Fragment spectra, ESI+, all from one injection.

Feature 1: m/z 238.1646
{"masses": [84.960,89.060,133.086,221.138,238.164], "heights": [4,100,95,35,5], "ann": ["","C4H9O2+","C6H13O3+","C10H21O5+","C10H24NO5+ precursor"]}
Annotation: The ion is C10H24NO5+. Class: Organooxygen compounds. Confidence 1.00. It comes off at 201 s.

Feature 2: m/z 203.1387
{"masses": [61.040,71.086,84.960,85.040,87.055,89.035,99.080,114.127,125.096,139.982,142.122,142.159,162.007,203.139], "heights": [65,49,15,18,48,39,39,46,17,38,99,17,18,100], "ann": ["","C5H11+","","C3H5N2O+","C3H7N2O+","C2H5N2O2+","C6H11O+","C7H16N+","C8H13O+","","C8H16NO+","","","C9H19N2O3+ precursor"]}
Annotation: Best ion formula, uncertain: C9H19N2O3+. Confidence 0.83. It comes off at 211 s.

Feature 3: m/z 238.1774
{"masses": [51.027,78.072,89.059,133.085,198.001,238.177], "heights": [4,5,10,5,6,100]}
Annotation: The ion is C12H25NNaO2+. This ion alone may not settle the call. Confidence 0.98. It comes off at 313 s.

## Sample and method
Source given for the study: food fermentation metagenome
MS platform: Q Exactive
Preparation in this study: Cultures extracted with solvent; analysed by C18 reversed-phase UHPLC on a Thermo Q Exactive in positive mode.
Method: C18 RP-UHPLC positive, Q Exactive
Study: cheese cultures - Jan 2018
